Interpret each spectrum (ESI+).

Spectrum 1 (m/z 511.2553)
70.064 49 C4H8N+
98.059 6 C5H8NO+
116.070 7 C5H10NO2+
127.087 3
130.065 100 C9H8N+
131.068 7
153.068 4
159.069 3
191.090 3
210.095 3
217.118 4
227.118 49 C14H15N2O+
228.123 8
229.154 23
255.113 70 C15H15N2O2+
256.114 16
283.108 20 C16H15N2O3+
283.128 4
ID: Likely formula C27H34N4O6 ([M+H]+, ion C27H35N4O6+). Confidence 0.92. RT = 661 s

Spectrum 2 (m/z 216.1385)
68.012 2 C3H2NO+ loss of C11H16
92.050 1
120.045 4 C7H6NO+ loss of C7H12
130.066 12 C9H8N+ loss of C5H10O
131.069 1
144.046 2
158.061 4 C10H8NO+ loss of C4H10
159.068 24 C10H9NO+•
160.070 2
172.076 4 C11H10NO+ loss of C3H8
173.081 1
216.138 100 C14H18NO+ precursor
ID: Likely formula C14H17NO ([M+H]+, ion C14H18NO+). Likely class: Quinolines and derivatives. Confidence 0.99. RT = 661 s.
Candidates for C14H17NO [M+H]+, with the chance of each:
Pseudane V, CCCCCc1cc(=O)c2ccccc2[nH]1 (0.30)
2-isopentylquinoline-4-one, CC(C)CCc1cc(=O)c2ccccc2[nH]1 (0.14)
CCC(C)Cc1cc(=O)c2ccccc2[nH]1 (in silico) (0.03)
not listed (0.53)

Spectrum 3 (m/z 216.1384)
68.013 1 C3H2NO+ loss of C11H16
120.044 3 C7H6NO+ loss of C7H12
130.065 7 C9H8N+ loss of C5H10O
131.068 1
144.045 1 C9H6NO+ loss of C5H12
158.061 2 C10H8NO+ loss of C4H10
159.068 13 C10H9NO+•
160.073 2
172.076 3 C11H10NO+ loss of C3H8
216.138 100 C14H18NO+ precursor
ID: Likely formula C14H17NO ([M+H]+, ion C14H18NO+). Likely class: Quinolines and derivatives. Confidence 0.99. RT = 662 s.
Candidates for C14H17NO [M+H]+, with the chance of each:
Pseudane V, CCCCCc1cc(=O)c2ccccc2[nH]1 (0.30)
2-isopentylquinoline-4-one, CC(C)CCc1cc(=O)c2ccccc2[nH]1 (0.14)
CCC(C)Cc1cc(=O)c2ccccc2[nH]1 (in silico) (0.03)
not listed (0.53)

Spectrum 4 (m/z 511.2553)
70.065 40 C4H8N+
71.068 2
130.065 100 C9H8N+
131.067 9
158.060 7 C10H8NO+
227.118 46 C14H15N2O+
228.120 9
229.155 11 C11H21N2O3+
255.113 97 C15H15N2O2+
256.116 14
283.109 32 C16H15N2O3+
284.113 5
ID: Likely formula C27H34N4O6 ([M+H]+, ion C27H35N4O6+). Confidence 0.94. RT = 662 s

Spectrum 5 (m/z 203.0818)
77.039 20 C6H5+ loss of C5H6N2O2
82.027 6
104.028 3
105.033 5 C7H5O+ loss of C4H6N2O
105.047 4
127.112 5
129.044 10 C8H5N2+ loss of C3H6O2
130.065 9 C9H8N+ loss of C2H3NO2
135.011 4
142.052 6
145.052 4
157.076 6 C10H9N2+ loss of CH2O2
167.061 3
180.084 6
182.089 9
185.071 100 C11H9N2O+ loss of H2O
186.078 4
203.082 23 C11H11N2O2+ precursor
ID: [M+H]+ of C11H10N2O2: Vasicinone, O=c1c2ccccc2nc2n1CCC2O, or an isomer much like it. Likely class: Diazanaphthalenes. Confidence 0.92. RT = 662 s.
Candidates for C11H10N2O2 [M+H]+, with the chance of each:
Vasicinone, O=c1c2ccccc2nc2n1CCC2O (0.42)
not listed (0.58)

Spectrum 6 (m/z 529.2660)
70.065 51 C4H8N+
71.068 3
130.065 85 C9H8N+
131.069 7
141.064 2
158.059 3
209.108 3
227.118 41 C14H15N2O+
228.121 5
229.156 20 C11H21N2O3+
230.157 4
255.113 100 C15H15N2O2+
256.117 12
283.108 34 C16H15N2O3+
284.109 5
380.160 3
ID: The ion is C27H37N4O7+. This ion alone may not settle the call. Confidence 0.93. RT = 663 s

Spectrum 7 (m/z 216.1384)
68.013 1 C3H2NO+ loss of C11H16
91.055 1 C7H7+ loss of C7H11NO
92.050 1 C6H6N+ loss of C8H12O
92.064 1
105.034 1
116.049 1
120.045 4 C7H6NO+ loss of C7H12
130.065 9 C9H8N+ loss of C5H10O
131.071 1
144.044 1 C9H6NO+ loss of C5H12
145.052 1
158.061 2 C10H8NO+ loss of C4H10
159.068 16 C10H9NO+•
160.072 1
172.076 4 C11H10NO+ loss of C3H8
173.081 1
216.139 100 C14H18NO+ precursor
ID: Likely formula C14H17NO ([M+H]+, ion C14H18NO+). Confidence 0.99. RT = 663 s.
Candidates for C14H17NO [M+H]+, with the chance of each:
Pseudane V, CCCCCc1cc(=O)c2ccccc2[nH]1 (0.30)
2-isopentylquinoline-4-one, CC(C)CCc1cc(=O)c2ccccc2[nH]1 (0.14)
CCC(C)Cc1cc(=O)c2ccccc2[nH]1 (in silico) (0.03)
not listed (0.53)

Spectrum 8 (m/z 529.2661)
70.065 35 C4H8N+
130.065 66 C9H8N+
131.068 10
158.060 7 C10H8NO+
227.118 43 C14H15N2O+
228.121 7
229.155 12 C11H21N2O3+
230.157 4
255.113 100 C15H15N2O2+
256.117 13
283.108 27 C16H15N2O3+
284.112 8
ID: The ion is C27H37N4O7+. This ion alone may not settle the call. Confidence 0.91. RT = 663 s

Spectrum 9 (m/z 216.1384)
68.013 1 C3H2NO+ loss of C11H16
92.050 1
92.062 1
93.058 1
120.044 3 C7H6NO+ loss of C7H12
130.065 9 C9H8N+ loss of C5H10O
131.071 1
144.045 1 C9H6NO+ loss of C5H12
145.052 1
158.060 3 C10H8NO+ loss of C4H10
159.068 19 C10H9NO+•
160.072 2
172.076 4 C11H10NO+ loss of C3H8
216.139 100 C14H18NO+ precursor
ID: Likely formula C14H17NO ([M+H]+, ion C14H18NO+). Likely class: Quinolines and derivatives. Confidence 0.99. RT = 664 s.
Candidates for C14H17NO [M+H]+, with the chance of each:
Pseudane V, CCCCCc1cc(=O)c2ccccc2[nH]1 (0.30)
2-isopentylquinoline-4-one, CC(C)CCc1cc(=O)c2ccccc2[nH]1 (0.14)
CCC(C)Cc1cc(=O)c2ccccc2[nH]1 (in silico) (0.03)
not listed (0.53)

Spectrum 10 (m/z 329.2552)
55.053 9
60.054 14
70.065 100 C4H8N+
71.069 18
72.082 17
114.104 11
115.087 35 C5H11N2O+
116.071 33 C5H10NO2+
140.049 10
144.045 17
158.092 96 C6H12N3O2+ loss of C10H21NO
172.170 9 C10H22NO+ loss of C6H11N3O2
175.119 52 C6H15N4O2+ loss of C10H18O
176.127 9
269.220 9
270.206 34 C15H28NO3+ loss of CH5N3
312.229 21 C16H30N3O3+ loss of NH3
329.256 80 C16H33N4O3+ precursor
ID: Formula C16H32N4O3, ion [M+H]+. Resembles C10:0 N-Acyl Arginine (CCCCCCCCCC(=O)NC(CCCN=C(N)N)C(=O)O) but not peak for peak; possibly an isomer. RT = 668 s

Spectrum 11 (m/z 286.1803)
55.055 4 C4H7+
56.967 4
68.013 4 C3H2NO+
71.048 4
115.052 4
118.063 4
120.044 4 C7H6NO+ loss of C11H18O
130.066 13 C9H8N+ loss of C9H16O2
131.070 6
143.072 4
144.045 4 C9H6NO+ loss of C9H18O
159.068 59 C10H9NO+•
160.071 9
172.075 45
173.084 6
186.092 4 C12H12NO+ loss of C6H12O
189.926 5
286.180 100 C18H24NO2+ precursor
ID: Likely formula C18H23NO2 ([M+H]+, ion C18H24NO2+). Likely class: Quinolines and derivatives. Confidence 0.98. RT = 668 s.
Candidates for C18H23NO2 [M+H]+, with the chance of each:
CC(=O)CCCCCCCc1cc(=O)c2ccccc2[nH]1 (0.20)
not listed (0.80)

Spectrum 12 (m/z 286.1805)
68.049 4 C4H6N+
69.015 3
71.052 3
92.049 4 C6H6N+ loss of C12H18O2
120.045 9 C7H6NO+ loss of C11H18O
130.066 19 C9H8N+ loss of C9H16O2
136.060 3
145.052 4
149.131 3
158.061 4 C10H8NO+ loss of C8H16O
159.068 53 C10H9NO+•
160.073 6
172.076 35 C11H10NO+ loss of C7H14O
173.080 8
184.074 5
186.093 3
239.125 3
286.181 100 C18H24NO2+ precursor
ID: Likely formula C18H23NO2 ([M+H]+, ion C18H24NO2+). Confidence 0.92. RT = 669 s.
Candidates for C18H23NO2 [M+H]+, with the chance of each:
CC(=O)CCCCCCCc1cc(=O)c2ccccc2[nH]1 (0.16)
CCCCCCC(=O)CCc1cc(=O)c2ccccc2[nH]1 (in silico) (0.03)
not listed (0.81)

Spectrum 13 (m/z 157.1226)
53.037 7
55.053 40
57.069 10 C4H9+ loss of C5H8O2
65.041 5
69.033 8 C4H5O+ loss of C5H12O
69.069 63 C5H9+ loss of C4H8O2
79.023 6
83.049 7 C5H7O+ loss of C4H10O
91.052 5
93.072 5
95.085 12 C7H11+ loss of C2H6O2
97.064 9
97.101 100 C7H13+ loss of C2H4O2
106.991 10
113.097 5 C7H13O+ loss of C2H4O
115.075 7 C6H11O2+ loss of C3H6
116.976 27
130.064 5
ID: The ion is C9H17O2+. This ion alone may not settle the call. Confidence 0.97. RT = 669 s

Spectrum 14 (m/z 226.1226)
105.032 4
128.053 3
130.065 9 C9H8N+ loss of C6H8O
144.045 4 C9H6NO+ loss of C6H10
145.053 6 C9H7NO+•
154.065 11 C11H8N+ loss of C4H8O
156.081 3 C11H10N+ loss of C4H6O
159.067 8 C10H9NO+•
167.073 8 C12H9N+•
168.079 8
183.068 26 C12H9NO+•
184.075 32 C12H10NO+ loss of C3H6
196.077 16
197.084 41 C13H11NO+•
198.089 8
210.092 13 C14H12NO+ loss of CH4
211.100 10 C14H13NO+•
226.123 100 C15H16NO+ precursor
ID: Level 4: C15H15NO | [M+H]+. RT = 676 s

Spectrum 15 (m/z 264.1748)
70.064 10 C4H8N+ loss of C15H14
91.054 82 C7H7+ loss of C12H15N
105.070 84 C8H9+ loss of C11H13N
115.055 13 C9H7+ loss of C10H15N
117.070 81 C9H9+ loss of C10H13N
155.086 26 C12H11+ loss of C7H11N
178.079 20 C14H10+•
179.085 18 C14H11+ loss of C5H11N
191.086 54 C15H11+ loss of C4H11N
192.091 11
202.078 15
203.086 14
205.102 19 C16H13+ loss of C3H9N
217.101 11
218.109 11 C17H14+•
233.133 100 C18H17+ loss of CH5N
234.137 20
264.175 30 C19H22N+ precursor
ID: The ion is C19H22N+. Confidence 1.00. RT = 677 s

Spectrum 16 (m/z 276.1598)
103.055 10 C8H7+ loss of C8H15NO3
129.070 6 C10H9+ loss of C6H13NO3
130.065 12 C9H8N+ loss of C7H14O3
144.043 7
145.050 4
154.065 8
158.060 16 C10H8NO+ loss of C6H14O2
159.068 33 C10H9NO+•
172.076 7 C11H10NO+ loss of C5H12O2
174.055 6 C10H8NO2+ loss of C6H14O
176.071 5 C10H10NO2+ loss of C6H12O
183.068 17
184.076 17
196.075 5
198.091 19 C13H12NO+ loss of C3H10O2
258.149 100 C16H20NO2+ loss of H2O
259.153 18
276.161 37 C16H22NO3+ precursor
ID: Likely formula C16H21NO3 ([M+H]+, ion C16H22NO3+). Likely class: Quinolines and derivatives. Confidence 0.91. RT = 677 s

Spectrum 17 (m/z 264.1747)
70.065 11 C4H8N+ loss of C15H14
91.054 71 C7H7+ benzyl/tropylium
105.070 62 C8H9+ loss of C11H13N
115.054 9 C9H7+ loss of C10H15N
117.070 62 C9H9+ loss of C10H13N
129.070 10 C10H9+ loss of C9H13N
155.086 20 C12H11+ loss of C7H11N
178.078 18 C14H10+•
179.085 14 C14H11+ loss of C5H11N
191.086 48 C15H11+ loss of C4H11N
192.090 8
202.078 14
203.085 13
205.101 18 C16H13+ loss of C3H9N
218.109 17 C17H14+•
233.133 100 C18H17+ loss of CH5N
234.136 19
264.175 41 C19H22N+ precursor
ID: [M+H]+, C19H21N, CNCCC=C1c2ccccc2CCc2ccccc21, Nortriptyline [level 2]. Belongs to Benzenoids / Dibenzocycloheptenes. RT = 679 s

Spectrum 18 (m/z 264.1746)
70.065 12 C4H8N+ loss of C15H14
91.054 73 C7H7+ benzyl/tropylium
105.070 67 C8H9+ loss of C11H13N
115.054 13 C9H7+ loss of C10H15N
117.070 65 C9H9+ loss of C10H13N
129.070 12 C10H9+ loss of C9H13N
155.086 24 C12H11+ loss of C7H11N
178.078 20 C14H10+•
179.085 16 C14H11+ loss of C5H11N
191.086 50 C15H11+ loss of C4H11N
202.078 15
203.085 13
204.093 9
205.102 17 C16H13+ loss of C3H9N
218.109 18 C17H14+•
233.133 100 C18H17+ loss of CH5N
234.136 20
264.175 43 C19H22N+ precursor
ID: Neutral formula C19H21N ([M+H]+); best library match Nortriptyline, SMILES CNCCC=C1c2ccccc2CCc2ccccc21. Class: Benzenoids / Dibenzocycloheptenes. RT = 681 s

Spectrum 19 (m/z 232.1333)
77.038 1 C6H5+ loss of C8H13NO2
91.054 1 C7H7+ loss of C7H11NO2
103.054 1 C8H7+ loss of C6H11NO2
105.035 1
116.050 2 C8H6N+ loss of C6H12O2
120.044 2 C7H6NO+ loss of C7H12O
130.066 7 C9H8N+ loss of C5H10O2
144.045 5 C9H6NO+ loss of C5H12O
158.060 4 C10H8NO+ loss of C4H10O
159.068 19 C10H9NO+•
160.072 1
162.055 8 C9H8NO2+ loss of C5H10
163.059 1
172.076 4 C11H10NO+ loss of C3H8O
173.083 1
175.064 1
186.092 5 C12H12NO+ loss of C2H6O
232.134 100 C14H18NO2+ precursor
ID: Likely formula C14H17NO2 ([M+H]+, ion C14H18NO2+). Likely class: Quinolines and derivatives. Confidence 0.99. RT = 681 s.
Candidates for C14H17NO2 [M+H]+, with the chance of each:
1-hydroxy-2-pentylquinolin-4-one, CCCCCc1cc(=O)c2ccccc2n1O (0.33)
not listed (0.67)

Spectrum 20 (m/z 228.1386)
68.013 3 C3H2NO+ loss of C12H16
92.051 3
93.058 2
103.054 4 C8H7+ loss of C7H11NO
116.051 3
120.046 3
130.065 16 C9H8N+ loss of C6H10O
131.071 2
154.065 3 C11H8N+ loss of C4H10O
158.062 10
159.068 53 C10H9NO+•
160.073 6
172.075 7 C11H10NO+ loss of C4H8
173.082 3
183.068 7
184.074 5
198.091 4 C13H12NO+ loss of C2H6
228.139 100 C15H18NO+ precursor
ID: Likely formula C15H17NO ([M+H]+, ion C15H18NO+). Likely class: Quinolines and derivatives. Confidence 0.94. RT = 682 s.
Candidates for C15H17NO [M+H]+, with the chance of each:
2-[(E)-3-methylpent-2-enyl]-1H-quinolin-4-one, CCC(C)=CCc1cc(=O)c2ccccc2[nH]1 (0.18)
CCCC=CCc1cc(=O)c2ccccc2[nH]1 (in silico) (0.07)
not listed (0.75)

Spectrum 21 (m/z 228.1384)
77.037 2
116.051 1
120.044 4 C7H6NO+ loss of C8H12
130.065 8 C9H8N+ loss of C6H10O
131.068 1
144.045 1
158.060 3 C10H8NO+ loss of C5H10
159.068 34 C10H9NO+•
160.074 5
172.076 4 C11H10NO+ loss of C4H8
173.082 1
183.066 4
184.075 1
186.092 1
196.076 1
198.091 3 C13H12NO+ loss of C2H6
199.098 2
228.139 100 C15H18NO+ precursor
ID: Likely formula C15H17NO ([M+H]+, ion C15H18NO+). Likely class: Quinolines and derivatives. Confidence 0.97. RT = 682 s.
Candidates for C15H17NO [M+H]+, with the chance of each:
2-[(E)-3-methylpent-2-enyl]-1H-quinolin-4-one, CCC(C)=CCc1cc(=O)c2ccccc2[nH]1 (0.18)
CCCC=CCc1cc(=O)c2ccccc2[nH]1 (in silico) (0.07)
not listed (0.75)

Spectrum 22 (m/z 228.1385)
68.012 1
77.039 2
92.049 1
103.054 1
105.034 1
120.045 3 C7H6NO+ loss of C8H12
130.065 12 C9H8N+ loss of C6H10O
131.069 3
158.061 5 C10H8NO+ loss of C5H10
159.068 42 C10H9NO+•
160.073 5
172.076 8 C11H10NO+ loss of C4H8
183.069 4
184.076 1
196.074 1
198.092 2 C13H12NO+ loss of C2H6
199.099 3
228.139 100 C15H18NO+ precursor
ID: Likely formula C15H17NO ([M+H]+, ion C15H18NO+). Confidence 0.96. RT = 683 s.
Candidates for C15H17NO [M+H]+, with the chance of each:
2-[(E)-3-methylpent-2-enyl]-1H-quinolin-4-one, CCC(C)=CCc1cc(=O)c2ccccc2[nH]1 (0.18)
CCCC=CCc1cc(=O)c2ccccc2[nH]1 (in silico) (0.07)
not listed (0.75)

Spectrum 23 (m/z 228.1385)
68.012 2 C3H2NO+ loss of C12H16
77.038 1
103.054 1
116.049 1
120.045 3 C7H6NO+ loss of C8H12
130.065 9 C9H8N+ loss of C6H10O
131.071 1
144.045 1
158.060 5 C10H8NO+ loss of C5H10
159.068 32 C10H9NO+•
160.074 3
172.076 6 C11H10NO+ loss of C4H8
173.081 1
183.068 3
184.075 1
198.091 2 C13H12NO+ loss of C2H6
199.099 1
228.139 100 C15H18NO+ precursor
ID: The ion is C15H18NO+. Likely class: Quinolines and derivatives. Confidence 1.00. RT = 684 s

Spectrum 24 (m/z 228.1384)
68.012 2 C3H2NO+ loss of C12H16
77.038 1
92.049 1
116.050 1
120.045 3 C7H6NO+ loss of C8H12
130.065 9 C9H8N+ loss of C6H10O
144.045 1
154.066 1
158.060 5 C10H8NO+ loss of C5H10
159.068 34 C10H9NO+•
160.073 3
172.076 6 C11H10NO+ loss of C4H8
183.068 3
184.075 1
186.092 1
198.093 2
199.099 2
228.139 100 C15H18NO+ precursor
ID: The ion is C15H18NO+. Likely class: Quinolines and derivatives. Confidence 1.00. RT = 684 s

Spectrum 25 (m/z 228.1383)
68.013 2 C3H2NO+ loss of C12H16
77.038 1
103.054 1
116.051 1
120.045 4 C7H6NO+ loss of C8H12
130.065 9 C9H8N+ loss of C6H10O
144.045 1
154.066 1
158.060 4 C10H8NO+ loss of C5H10
159.068 34 C10H9NO+•
160.074 3
172.076 5 C11H10NO+ loss of C4H8
183.068 3
186.091 1
198.093 2
199.099 2
228.139 100 C15H18NO+ precursor
ID: The ion is C15H18NO+. Likely class: Quinolines and derivatives. Confidence 1.00. RT = 685 s

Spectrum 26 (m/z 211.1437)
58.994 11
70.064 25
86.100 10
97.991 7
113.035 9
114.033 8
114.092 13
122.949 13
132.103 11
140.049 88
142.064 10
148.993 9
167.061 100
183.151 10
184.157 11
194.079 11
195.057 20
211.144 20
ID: No confident match or formula. RT = 685 s

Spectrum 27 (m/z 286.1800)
62.998 6
98.985 7
119.084 7
120.045 11 C7H6NO+ loss of C11H18O
130.068 17
140.047 7
144.043 6
146.063 7
159.068 37 C10H9NO+•
160.072 12
163.145 6
172.077 100 C11H10NO+ loss of C7H14O
186.092 7 C12H12NO+ loss of C6H12O
251.236 7
258.899 6
270.184 24
270.208 8
286.179 98 C18H24NO2+ precursor
ID: Likely formula C18H23NO2 ([M+H]+, ion C18H24NO2+). Confidence 0.94. RT = 686 s.
Candidates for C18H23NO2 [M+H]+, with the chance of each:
CC(=O)CCCCCCCc1cc(=O)c2ccccc2[nH]1 (0.20)
not listed (0.80)

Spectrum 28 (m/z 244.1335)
55.054 16 C4H7+ loss of C11H11NO2
105.045 8
130.065 18 C9H8N+ loss of C6H10O2
132.045 12 C8H6NO+ loss of C7H12O
144.044 15 C9H6NO+ loss of C6H12O
146.061 20 C9H8NO+ loss of C6H10O
158.060 19 C10H8NO+ loss of C5H10O
159.069 25 C10H9NO+•
162.055 13 C9H8NO2+ loss of C6H10
172.075 23 C11H10NO+ loss of C4H8O
174.055 21 C10H8NO2+ loss of C5H10
175.062 12 C10H9NO2+•
183.067 11 C12H9NO+•
196.076 11 C13H10NO+ loss of C2H8O
197.082 9
212.108 10
216.102 21 C13H14NO2+ loss of C2H4
244.134 100 C15H18NO2+ precursor
ID: The ion is C15H18NO2+. Confidence 0.99. RT = 690 s

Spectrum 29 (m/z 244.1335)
55.054 9 C4H7+ loss of C11H11NO2
89.038 6 C7H5+ loss of C8H13NO2
116.050 7 C8H6N+ loss of C7H12O2
130.065 13 C9H8N+ loss of C6H10O2
132.045 11 C8H6NO+ loss of C7H12O
144.045 9 C9H6NO+ loss of C6H12O
146.060 7 C9H8NO+ loss of C6H10O
158.061 16 C10H8NO+ loss of C5H10O
159.068 18 C10H9NO+•
162.055 20 C9H8NO2+ loss of C6H10
172.076 23 C11H10NO+ loss of C4H8O
174.056 11 C10H8NO2+ loss of C5H10
175.062 13 C10H9NO2+•
183.068 9 C12H9NO+•
196.076 6 C13H10NO+ loss of C2H8O
212.107 6 C14H14NO+ loss of CH4O
216.102 23 C13H14NO2+ loss of C2H4
244.134 100 C15H18NO2+ precursor
ID: The ion is C15H18NO2+. Confidence 0.99. RT = 691 s

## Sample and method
Sample origin: Pseudomonas aeruginosa
Mass spectrometer: timsTOF Pro
Preparation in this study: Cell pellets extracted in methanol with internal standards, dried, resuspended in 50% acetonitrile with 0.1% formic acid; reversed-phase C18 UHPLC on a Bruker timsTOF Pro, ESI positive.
Run details: material: bacterial cell pellet; method: reversed-phase C18 LC-MS, ESI positive, timsTOF Pro; time: grown to OD600 about 2; extract: methanol; strain: isolate F2030; medium: LB medium
Study: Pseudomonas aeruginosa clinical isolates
Tags: Pseudomonas aeruginosa
MassIVE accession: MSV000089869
